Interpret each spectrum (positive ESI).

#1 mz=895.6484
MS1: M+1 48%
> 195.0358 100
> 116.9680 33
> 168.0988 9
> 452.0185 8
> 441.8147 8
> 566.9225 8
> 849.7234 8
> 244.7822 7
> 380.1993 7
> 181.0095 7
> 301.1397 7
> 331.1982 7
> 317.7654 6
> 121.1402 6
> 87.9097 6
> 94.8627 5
No confident match or formula. Retention 752 s.

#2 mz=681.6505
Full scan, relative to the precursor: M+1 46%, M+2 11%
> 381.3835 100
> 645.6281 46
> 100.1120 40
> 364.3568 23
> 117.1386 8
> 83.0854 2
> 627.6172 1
Ion formula C42H85N2O4+; adduct and structure open. Confidence 1.00. Retention 750 s.
Annotated peaks: 645.6281: C42H81N2O2+ (2 H2O lost); 381.3835: C24H49N2O+; 364.3568: C24H46NO+; 117.1386: C6H17N2+; 100.1120: C6H14N+

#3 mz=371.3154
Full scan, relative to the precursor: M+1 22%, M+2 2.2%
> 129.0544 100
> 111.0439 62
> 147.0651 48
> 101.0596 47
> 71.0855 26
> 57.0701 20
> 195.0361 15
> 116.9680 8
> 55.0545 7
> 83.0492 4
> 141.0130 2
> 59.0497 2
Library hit: Di(2-ethylhexyl) adipate; C22H42O4; [M+H]+; CCCCC(CC)COC(=O)CCCCC(=O)OCC(CC)CCCC. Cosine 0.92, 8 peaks. Retention 744 s.
Annotated peaks: 147.0651: C6H11O4+; 129.0544: C6H9O3+; 111.0439: C6H7O2+; 101.0596: C5H9O2+; 83.0492: C5H7O+; 71.0855: C5H11+; 57.0701: C4H9+ from *CCCC; 55.0545: C4H7+

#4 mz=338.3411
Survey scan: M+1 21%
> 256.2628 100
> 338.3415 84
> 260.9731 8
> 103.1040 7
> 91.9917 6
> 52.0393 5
Ion formula C22H44NO+; adduct and structure open. Confidence 0.96. Retention 754 s.
Annotated peaks: 338.3415: C22H44NO+ precursor; 256.2628: C16H34NO+ (C6H10 lost)
Structure candidates for C22H43NO [M+H]+, most likely first: N-cyclohexylhexadecanamide, CCCCCCCCCCCCCCCC(=O)NC1CCCCC1 (0.24); not listed (0.76)

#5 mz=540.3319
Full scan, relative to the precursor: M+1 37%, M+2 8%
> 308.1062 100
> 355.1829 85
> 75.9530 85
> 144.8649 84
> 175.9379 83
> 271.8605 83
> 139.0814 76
Not annotated. Retention 748 s.

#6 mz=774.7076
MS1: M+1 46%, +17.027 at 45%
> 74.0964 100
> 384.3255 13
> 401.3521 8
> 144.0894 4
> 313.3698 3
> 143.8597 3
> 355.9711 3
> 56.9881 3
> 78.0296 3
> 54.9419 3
Unknown. Retention 754 s.

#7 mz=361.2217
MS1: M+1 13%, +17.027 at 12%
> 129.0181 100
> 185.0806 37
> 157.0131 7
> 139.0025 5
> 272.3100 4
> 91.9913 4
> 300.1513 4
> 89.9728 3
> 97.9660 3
[M+H]+ of C18H32O7: Tributyl citrate, CCCCOC(=O)CC(O)(CC(=O)OCCCC)C(=O)OCCCC, or an isomer much like it. Confidence 0.91. Retention 751 s.
Annotated peaks: 185.0806: C9H13O4+; 157.0131: C6H5O5+; 129.0181: C5H5O4+
Structure candidates for C18H32O7 [M+H]+, most likely first: Tributyl citrate, CCCCOC(=O)CC(O)(CC(=O)OCCCC)C(=O)OCCCC (0.41); tris(2-methylpropyl) 2-hydroxypropane-1,2,3-tricarboxylate, CC(C)COC(=O)CC(O)(CC(=O)OCC(C)C)C(=O)OCC(C)C (0.05); not listed (0.54)

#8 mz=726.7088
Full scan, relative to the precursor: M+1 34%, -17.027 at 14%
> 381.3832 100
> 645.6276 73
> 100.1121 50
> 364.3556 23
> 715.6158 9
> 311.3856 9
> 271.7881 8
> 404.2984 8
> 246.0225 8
No annotation. Retention 753 s.

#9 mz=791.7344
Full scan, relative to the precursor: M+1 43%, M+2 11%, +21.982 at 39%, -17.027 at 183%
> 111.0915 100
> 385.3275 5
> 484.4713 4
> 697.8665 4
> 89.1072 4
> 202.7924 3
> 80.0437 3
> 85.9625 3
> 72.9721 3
No confident match or formula. Retention 755 s.

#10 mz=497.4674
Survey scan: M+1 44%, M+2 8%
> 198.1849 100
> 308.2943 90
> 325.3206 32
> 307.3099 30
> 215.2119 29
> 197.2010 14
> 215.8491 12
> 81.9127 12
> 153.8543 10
Likely formula C30H60N2O3 ([M+H]+, ion C30H61N2O3+). Likely class: Fatty Acyls. Confidence 0.97. Retention 753 s.
Annotated peaks: 325.3206: C20H41N2O+; 308.2943: C20H38NO+; 307.3099: C20H39N2+; 215.2119: C12H27N2O+; 198.1849: C12H24NO+; 197.2010: C12H25N2+
Structure candidates for C30H60N2O3 [M+H]+, most likely first: N-[2-(decanoylamino)ethyl]-12-hydroxyoctadecanamide, CCCCCCCCCC(=O)NCCNC(=O)CCCCCCCCCCC(O)CCCCCC (0.48); not listed (0.52)

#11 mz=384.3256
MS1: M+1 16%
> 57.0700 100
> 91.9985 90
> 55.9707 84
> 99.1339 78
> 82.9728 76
Unknown. Retention 753 s.

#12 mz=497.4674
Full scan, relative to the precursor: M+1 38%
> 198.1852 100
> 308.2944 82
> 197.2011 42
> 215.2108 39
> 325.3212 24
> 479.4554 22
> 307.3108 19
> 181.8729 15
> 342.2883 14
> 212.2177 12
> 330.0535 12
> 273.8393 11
Likely formula C30H60N2O3 ([M+H]+, ion C30H61N2O3+). Confidence 0.97. Retention 745 s.
Annotated peaks: 479.4554: C30H59N2O2+ (H2O lost); 325.3212: C20H41N2O+; 308.2944: C20H38NO+; 307.3108: C20H39N2+; 215.2108: C12H27N2O+; 198.1852: C12H24NO+; 197.2011: C12H25N2+
Structure candidates for C30H60N2O3 [M+H]+, most likely first: N-[2-(decanoylamino)ethyl]-12-hydroxyoctadecanamide, CCCCCCCCCC(=O)NCCNC(=O)CCCCCCCCCCC(O)CCCCCC (0.48); not listed (0.52)

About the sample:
Source: Homo sapiens
Mass spectrometer: Thermo Q Exactive Orbitrap
Strain: A549
Genotype: wild type
Method: reversed phase C30, positive mode
Material: lung cancer cells
Time: 24 hours
Run details: sample source: A549 cell line
Title: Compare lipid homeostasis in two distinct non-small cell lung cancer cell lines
